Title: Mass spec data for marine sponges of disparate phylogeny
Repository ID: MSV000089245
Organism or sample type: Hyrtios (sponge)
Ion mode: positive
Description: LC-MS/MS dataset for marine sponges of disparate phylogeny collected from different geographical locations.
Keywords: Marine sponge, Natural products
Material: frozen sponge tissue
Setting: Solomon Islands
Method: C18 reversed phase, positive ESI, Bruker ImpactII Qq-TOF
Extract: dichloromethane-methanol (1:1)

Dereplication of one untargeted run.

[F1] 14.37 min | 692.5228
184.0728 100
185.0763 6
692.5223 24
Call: Ion C37H75NO8P+, likely [M+H]+ of C37H74NO8P; structure open. Likely class: Glycerophospholipids.
Assigned peaks: 184.0728 = C5H15NO4P+ | 692.5223 = C37H75NO8P+ precursor

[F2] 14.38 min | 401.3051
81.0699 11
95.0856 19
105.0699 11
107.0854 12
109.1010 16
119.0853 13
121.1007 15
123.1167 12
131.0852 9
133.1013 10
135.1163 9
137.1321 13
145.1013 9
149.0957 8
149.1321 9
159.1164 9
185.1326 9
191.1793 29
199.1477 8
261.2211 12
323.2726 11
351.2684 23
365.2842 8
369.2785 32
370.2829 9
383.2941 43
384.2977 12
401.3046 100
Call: The ion is C26H41O3+.
Assigned peaks: 81.0699 = C6H9+ | 95.0856 = C7H11+ | 105.0699 = C8H9+ | 107.0854 = C8H11+ | 109.1010 = C8H13+ | 119.0853 = C9H11+ | 121.1007 = C9H13+ | 123.1167 = C9H15+ | 131.0852 = C10H11+ | 133.1013 = C10H13+ | 135.1163 = C10H15+ | 137.1321 = C10H17+ | 145.1013 = C11H13+ | 149.0957 = C10H13O+ | 149.1321 = C11H17+ | 159.1164 = C12H15+ | 185.1326 = C14H17+ | 199.1477 = C15H19+ | 261.2211 = C18H29O+ | 323.2726 = C24H35+ loss of C2H6O3 | 351.2684 = C25H35O+ loss of CH6O2 | 365.2842 = C26H37O+ loss of 2 H2O | 369.2785 = C25H37O2+ loss of CH4O | 383.2941 = C26H39O2+ loss of H2O | 401.3046 = C26H41O3+ precursor

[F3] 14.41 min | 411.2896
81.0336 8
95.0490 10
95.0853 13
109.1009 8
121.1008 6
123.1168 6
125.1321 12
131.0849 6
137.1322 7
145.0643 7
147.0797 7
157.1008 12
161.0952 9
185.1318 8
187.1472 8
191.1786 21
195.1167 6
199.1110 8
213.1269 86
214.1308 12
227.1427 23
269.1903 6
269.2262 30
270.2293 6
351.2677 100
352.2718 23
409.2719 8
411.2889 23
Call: The ion is C27H39O3+.
Assigned peaks: 81.0336 = C5H5O+ | 95.0490 = C6H7O+ | 95.0853 = C7H11+ | 109.1009 = C8H13+ | 121.1008 = C9H13+ | 123.1168 = C9H15+ | 125.1321 = C9H17+ | 131.0849 = C10H11+ | 137.1322 = C10H17+ | 145.0643 = C10H9O+ | 147.0797 = C10H11O+ | 157.1008 = C12H13+ | 161.0952 = C11H13O+ | 185.1318 = C14H17+ | 187.1472 = C14H19+ | 195.1167 = C15H15+ | 199.1110 = C14H15O+ | 213.1269 = C15H17O+ | 227.1427 = C16H19O+ | 269.1903 = C19H25O+ | 269.2262 = C20H29+ | 351.2677 = C25H35O+ loss of C2H4O2 | 411.2889 = C27H39O3+ precursor

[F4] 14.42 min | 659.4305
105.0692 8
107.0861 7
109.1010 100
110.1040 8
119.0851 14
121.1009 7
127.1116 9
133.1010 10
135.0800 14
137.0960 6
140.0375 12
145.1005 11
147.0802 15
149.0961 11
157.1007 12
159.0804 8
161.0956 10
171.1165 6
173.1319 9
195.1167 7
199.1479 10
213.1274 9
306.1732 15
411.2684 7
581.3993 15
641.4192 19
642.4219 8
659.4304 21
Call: Formula C42H58O6, ion [M+H]+. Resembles Fucoxanthin (CC(=O)OC1CC(C)(C)C(=C=CC(C)=CC=CC(C)=CC=CC=C(C)C=CC=C(C)C(=O)CC23OC2(C)CC(O)CC3(C)C)C(C)(O)C1) but not peak for peak; possibly an isomer. (Prenol lipids).
Assigned peaks: 105.0692 = C8H9+ | 107.0861 = C8H11+ | 109.1010 = C8H13+ | 119.0851 = C9H11+ | 121.1009 = C9H13+ | 127.1116 = C8H15O+ | 133.1010 = C10H13+ | 135.0800 = C9H11O+ | 137.0960 = C9H13O+ | 145.1005 = C11H13+ | 147.0802 = C10H11O+ | 149.0961 = C10H13O+ | 157.1007 = C12H13+ | 159.0804 = C11H11O+ | 161.0956 = C11H13O+ | 171.1165 = C13H15+ | 173.1319 = C13H17+ | 195.1167 = C15H15+ | 199.1479 = C15H19+ | 213.1274 = C15H17O+ | 411.2684 = C30H35O+ | 659.4304 = C42H59O6+ precursor

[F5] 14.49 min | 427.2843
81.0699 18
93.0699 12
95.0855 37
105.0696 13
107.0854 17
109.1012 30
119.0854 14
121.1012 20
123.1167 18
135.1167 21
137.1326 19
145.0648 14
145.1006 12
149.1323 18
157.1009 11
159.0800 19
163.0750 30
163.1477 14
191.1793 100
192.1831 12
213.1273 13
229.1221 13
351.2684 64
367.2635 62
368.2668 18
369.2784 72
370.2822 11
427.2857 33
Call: The ion is C27H39O4+.
Assigned peaks: 81.0699 = C6H9+ | 93.0699 = C7H9+ | 95.0855 = C7H11+ | 105.0696 = C8H9+ | 107.0854 = C8H11+ | 109.1012 = C8H13+ | 119.0854 = C9H11+ | 121.1012 = C9H13+ | 123.1167 = C9H15+ | 135.1167 = C10H15+ | 137.1326 = C10H17+ | 145.0648 = C10H9O+ | 145.1006 = C11H13+ | 149.1323 = C11H17+ | 157.1009 = C12H13+ | 159.0800 = C11H11O+ | 163.0750 = C10H11O2+ | 163.1477 = C12H19+ | 213.1273 = C15H17O+ | 229.1221 = C15H17O2+ | 351.2684 = C25H35O+ loss of C2H4O3 | 367.2635 = C25H35O2+ loss of C2H4O2 | 369.2784 = C25H37O2+ loss of C2H2O2 | 427.2857 = C27H39O4+ precursor

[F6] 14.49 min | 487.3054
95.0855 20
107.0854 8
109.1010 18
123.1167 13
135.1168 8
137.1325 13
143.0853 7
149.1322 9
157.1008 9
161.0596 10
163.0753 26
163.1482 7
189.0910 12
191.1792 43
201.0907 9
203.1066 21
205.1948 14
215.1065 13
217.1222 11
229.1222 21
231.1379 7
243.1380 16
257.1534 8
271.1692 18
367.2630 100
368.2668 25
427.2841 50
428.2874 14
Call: Level 3: related to the [M+H-H2O]+ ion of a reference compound, COC(=O)C1OC=C2C(OC(C)=O)CC3C4(C)CCC5C(C)(C)CCCC5(C)C4CC(O)C3(C)C21, with +O (+15.9949 Da). Ion formula C29H43O6+. Most simply an extra oxygen (hydroxylated or oxidized form), position undetermined. The link is tentative.
Assigned peaks: 95.0855 = C7H11+ | 107.0854 = C8H11+ | 109.1010 = C8H13+ | 123.1167 = C9H15+ | 135.1168 = C10H15+ | 137.1325 = C10H17+ | 143.0853 = C11H11+ | 149.1322 = C11H17+ | 157.1008 = C12H13+ | 161.0596 = C10H9O2+ | 163.0753 = C10H11O2+ | 163.1482 = C12H19+ | 189.0910 = C12H13O2+ | 201.0907 = C13H13O2+ | 203.1066 = C13H15O2+ | 205.1948 = C15H25+ | 215.1065 = C14H15O2+ | 229.1222 = C15H17O2+ | 243.1380 = C16H19O2+ | 257.1534 = C17H21O2+ | 271.1692 = C18H23O2+ | 367.2630 = C25H35O2+ | 427.2841 = C27H39O4+ loss of C2H4O2

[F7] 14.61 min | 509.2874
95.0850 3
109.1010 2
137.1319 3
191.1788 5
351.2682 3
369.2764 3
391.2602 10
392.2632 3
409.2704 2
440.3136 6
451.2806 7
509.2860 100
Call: Ion C29H42NaO6+, likely [M+Na]+ of C29H42O6; structure open.
Assigned peaks: 95.0850 = C7H11+ | 109.1010 = C8H13+ | 137.1319 = C10H17+ | 509.2860 = C29H42NaO6+ precursor

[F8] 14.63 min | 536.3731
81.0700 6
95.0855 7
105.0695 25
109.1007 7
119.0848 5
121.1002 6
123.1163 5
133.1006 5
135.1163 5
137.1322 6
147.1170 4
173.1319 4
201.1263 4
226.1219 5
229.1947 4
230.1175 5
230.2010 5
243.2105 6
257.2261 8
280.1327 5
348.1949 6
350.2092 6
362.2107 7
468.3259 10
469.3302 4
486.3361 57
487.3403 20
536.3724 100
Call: Ion C34H50NO4+, likely [M+H]+ of C34H49NO4; structure open.
Assigned peaks: 81.0700 = C6H9+ | 95.0855 = C7H11+ | 105.0695 = C8H9+ | 109.1007 = C8H13+ | 119.0848 = C9H11+ | 121.1002 = C9H13+ | 123.1163 = C9H15+ | 133.1006 = C10H13+ | 135.1163 = C10H15+ | 137.1322 = C10H17+ | 147.1170 = C11H15+ | 173.1319 = C13H17+ | 201.1263 = C14H17O+ | 226.1219 = C15H16NO+ | 229.1947 = C17H25+ | 230.1175 = C14H16NO2+ | 243.2105 = C18H27+ | 257.2261 = C19H29+ | 280.1327 = C18H18NO2+ | 348.1949 = C23H26NO2+ | 350.2092 = C23H28NO2+ | 362.2107 = C24H28NO2+ | 468.3259 = C33H42NO+ loss of CH8O3 | 486.3361 = C33H44NO2+ loss of CH6O2 | 536.3724 = C34H50NO4+ precursor

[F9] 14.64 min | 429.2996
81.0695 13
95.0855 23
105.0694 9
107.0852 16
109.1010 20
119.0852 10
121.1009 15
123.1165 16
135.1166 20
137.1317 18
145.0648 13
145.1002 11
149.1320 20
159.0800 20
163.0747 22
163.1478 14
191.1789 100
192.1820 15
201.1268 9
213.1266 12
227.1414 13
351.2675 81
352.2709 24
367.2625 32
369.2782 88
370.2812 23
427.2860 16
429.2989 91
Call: The ion is C27H41O4+.
Structure candidates for C27H40O4 [M+H]+, most likely first: CC(=O)OC1CC2C3(C)CCCC(C)(C)C3CCC2(C)C2CC=C(C=O)C(C=O)C12C (34%) | none of these (66%)
Assigned peaks: 81.0695 = C6H9+ | 95.0855 = C7H11+ | 105.0694 = C8H9+ | 107.0852 = C8H11+ | 109.1010 = C8H13+ | 119.0852 = C9H11+ | 121.1009 = C9H13+ | 123.1165 = C9H15+ | 135.1166 = C10H15+ | 137.1317 = C10H17+ | 145.0648 = C10H9O+ | 145.1002 = C11H13+ | 149.1320 = C11H17+ | 159.0800 = C11H11O+ | 163.0747 = C10H11O2+ | 163.1478 = C12H19+ | 201.1268 = C14H17O+ | 213.1266 = C15H17O+ | 227.1414 = C16H19O+ | 351.2675 = C25H35O+ loss of C2H6O3 | 367.2625 = C25H35O2+ loss of C2H6O2 | 369.2782 = C25H37O2+ loss of C2H4O2 | 429.2989 = C27H41O4+ precursor

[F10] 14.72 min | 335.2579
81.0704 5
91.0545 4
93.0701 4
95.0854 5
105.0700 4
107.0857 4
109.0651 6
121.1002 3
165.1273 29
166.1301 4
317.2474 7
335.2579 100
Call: The ion is C21H35O3+.
Assigned peaks: 81.0704 = C6H9+ | 91.0545 = C7H7+ | 93.0701 = C7H9+ | 95.0854 = C7H11+ | 105.0700 = C8H9+ | 107.0857 = C8H11+ | 109.0651 = C7H9O+ | 121.1002 = C9H13+ | 165.1273 = C11H17O+ | 317.2474 = C21H33O2+ loss of H2O | 335.2579 = C21H35O3+ precursor

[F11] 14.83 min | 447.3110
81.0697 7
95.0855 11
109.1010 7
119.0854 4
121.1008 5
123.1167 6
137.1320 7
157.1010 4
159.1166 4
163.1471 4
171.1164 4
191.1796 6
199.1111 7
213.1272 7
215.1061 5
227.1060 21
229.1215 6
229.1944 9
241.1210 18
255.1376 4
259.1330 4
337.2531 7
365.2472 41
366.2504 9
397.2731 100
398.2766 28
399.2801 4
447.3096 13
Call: Ion C27H43O5+, likely [M+H]+ of C27H42O5; structure open.
Assigned peaks: 81.0697 = C6H9+ | 95.0855 = C7H11+ | 109.1010 = C8H13+ | 119.0854 = C9H11+ | 121.1008 = C9H13+ | 123.1167 = C9H15+ | 137.1320 = C10H17+ | 157.1010 = C12H13+ | 159.1166 = C12H15+ | 163.1471 = C12H19+ | 171.1164 = C13H15+ | 199.1111 = C14H15O+ | 213.1272 = C15H17O+ | 215.1061 = C14H15O2+ | 227.1060 = C15H15O2+ | 229.1215 = C15H17O2+ | 229.1944 = C17H25+ | 241.1210 = C16H17O2+ | 259.1330 = C16H19O3+ | 337.2531 = C24H33O+ | 365.2472 = C25H33O2+ loss of C2H10O3 | 397.2731 = C26H37O3+ loss of CH6O2 | 447.3096 = C27H43O5+ precursor

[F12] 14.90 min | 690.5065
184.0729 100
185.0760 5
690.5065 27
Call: phosphatidylcholine; PC 29:1; C37H72NO8P; [M+H]+.
Assigned peaks: 184.0729 = C5H15NO4P+ | 690.5065 = C37H73NO8P+ precursor

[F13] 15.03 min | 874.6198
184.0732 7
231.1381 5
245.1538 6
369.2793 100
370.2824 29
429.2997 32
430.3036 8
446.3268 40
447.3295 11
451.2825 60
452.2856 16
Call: Ion C54H84NO8+, likely [2M+NH4]+ of C27H40O4; structure open. Another ion of the same compound would help confirm this.
Assigned peaks: 231.1381 = C15H19O2+ | 245.1538 = C16H21O2+ | 369.2793 = C25H37O2+ | 429.2997 = C27H41O4+ | 446.3268 = C27H44NO4+ | 451.2825 = C29H39O4+

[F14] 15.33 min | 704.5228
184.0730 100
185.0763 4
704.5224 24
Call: Lipid: PC 30:1 (C38H74NO8P, [M+H]+).
Assigned peaks: 184.0730 = C5H15NO4P+ | 704.5224 = C38H75NO8P+ precursor

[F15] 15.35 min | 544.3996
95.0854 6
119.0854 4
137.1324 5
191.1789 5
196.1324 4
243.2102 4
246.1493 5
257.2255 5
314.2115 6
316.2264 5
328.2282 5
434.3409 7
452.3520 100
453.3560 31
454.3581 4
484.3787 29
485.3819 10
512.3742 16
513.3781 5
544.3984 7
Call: Ion C33H54NO5+, likely [M+H]+ of C33H53NO5; structure open.
Assigned peaks: 95.0854 = C7H11+ | 119.0854 = C9H11+ | 137.1324 = C10H17+ | 196.1324 = C11H18NO2+ | 243.2102 = C18H27+ | 246.1493 = C15H20NO2+ | 257.2255 = C19H29+ | 314.2115 = C20H28NO2+ | 316.2264 = C20H30NO2+ | 328.2282 = C21H30NO2+ | 434.3409 = C30H44NO+ | 452.3520 = C30H46NO2+ loss of C3H8O3 | 484.3787 = C31H50NO3+ loss of C2H4O2 | 512.3742 = C32H50NO4+ loss of CH4O | 544.3984 = C33H54NO5+ precursor

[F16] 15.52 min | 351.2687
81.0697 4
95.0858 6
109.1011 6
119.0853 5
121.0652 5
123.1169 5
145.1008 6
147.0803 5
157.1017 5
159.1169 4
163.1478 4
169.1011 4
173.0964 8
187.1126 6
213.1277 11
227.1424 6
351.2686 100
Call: The ion is C25H35O+.
Assigned peaks: 81.0697 = C6H9+ | 95.0858 = C7H11+ | 109.1011 = C8H13+ | 119.0853 = C9H11+ | 121.0652 = C8H9O+ | 123.1169 = C9H15+ | 145.1008 = C11H13+ | 147.0803 = C10H11O+ | 157.1017 = C12H13+ | 159.1169 = C12H15+ | 163.1478 = C12H19+ | 169.1011 = C13H13+ | 173.0964 = C12H13O+ | 187.1126 = C13H15O+ | 213.1277 = C15H17O+ | 227.1424 = C16H19O+ | 351.2686 = C25H35O+ precursor

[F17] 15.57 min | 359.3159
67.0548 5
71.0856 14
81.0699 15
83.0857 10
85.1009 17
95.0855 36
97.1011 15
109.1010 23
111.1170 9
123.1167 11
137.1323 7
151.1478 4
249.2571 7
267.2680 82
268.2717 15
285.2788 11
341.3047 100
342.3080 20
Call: Tentative: MG 18:0 (C21H42O4, [M+H]+).
Assigned peaks: 67.0548 = C5H7+ | 71.0856 = C5H11+ | 81.0699 = C6H9+ | 83.0857 = C6H11+ | 85.1009 = C6H13+ | 95.0855 = C7H11+ | 97.1011 = C7H13+ | 109.1010 = C8H13+ | 111.1170 = C8H15+ | 123.1167 = C9H15+ | 137.1323 = C10H17+ | 151.1478 = C11H19+ | 249.2571 = C18H33+ | 267.2680 = C18H35O+ loss of C3H8O3 | 285.2788 = C18H37O2+ loss of C3H6O2 | 341.3047 = C21H41O3+ loss of H2O

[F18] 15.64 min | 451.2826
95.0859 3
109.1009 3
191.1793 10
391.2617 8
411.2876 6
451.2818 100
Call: Ion C27H40NaO4+, likely [M+Na]+ of C27H40O4; structure open.
Structure candidates for C27H40O4 [M+Na]+, most likely first: CC(=O)OC1CC2C3(C)CCCC(C)(C)C3CCC2(C)C2CC=C(C=O)C(C=O)C12C (41%) | Suberitenone C, CC(=O)OC1CC2(C)CC(C3CC(=O)C(C)=CC3O)=CCC2C2(C)CCCC(C)(C)C12 (11%) | none of these (48%)
Assigned peaks: 95.0859 = C7H11+ | 109.1009 = C8H13+ | 451.2818 = C27H40NaO4+ precursor

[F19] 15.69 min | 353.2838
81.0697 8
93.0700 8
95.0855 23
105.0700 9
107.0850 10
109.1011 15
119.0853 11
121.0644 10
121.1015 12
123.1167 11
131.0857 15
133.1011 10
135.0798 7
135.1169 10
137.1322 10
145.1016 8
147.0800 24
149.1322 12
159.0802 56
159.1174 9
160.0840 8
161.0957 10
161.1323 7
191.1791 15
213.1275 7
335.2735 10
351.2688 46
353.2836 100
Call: The ion is C25H37O+.
Assigned peaks: 81.0697 = C6H9+ | 93.0700 = C7H9+ | 95.0855 = C7H11+ | 105.0700 = C8H9+ | 107.0850 = C8H11+ | 109.1011 = C8H13+ | 119.0853 = C9H11+ | 121.0644 = C8H9O+ | 121.1015 = C9H13+ | 123.1167 = C9H15+ | 131.0857 = C10H11+ | 133.1011 = C10H13+ | 135.0798 = C9H11O+ | 135.1169 = C10H15+ | 137.1322 = C10H17+ | 145.1016 = C11H13+ | 147.0800 = C10H11O+ | 149.1322 = C11H17+ | 159.0802 = C11H11O+ | 159.1174 = C12H15+ | 161.0957 = C11H13O+ | 161.1323 = C12H17+ | 213.1275 = C15H17O+ | 335.2735 = C25H35+ loss of H2O | 353.2836 = C25H37O+ precursor

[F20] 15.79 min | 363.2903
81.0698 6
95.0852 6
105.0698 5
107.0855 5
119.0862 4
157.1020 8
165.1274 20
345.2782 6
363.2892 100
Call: The ion is best explained as C23H39O3+.
Assigned peaks: 81.0698 = C6H9+ | 95.0852 = C7H11+ | 105.0698 = C8H9+ | 107.0855 = C8H11+ | 119.0862 = C9H11+ | 157.1020 = C12H13+ | 165.1274 = C11H17O+ | 345.2782 = C23H37O2+ loss of H2O | 363.2892 = C23H39O3+ precursor
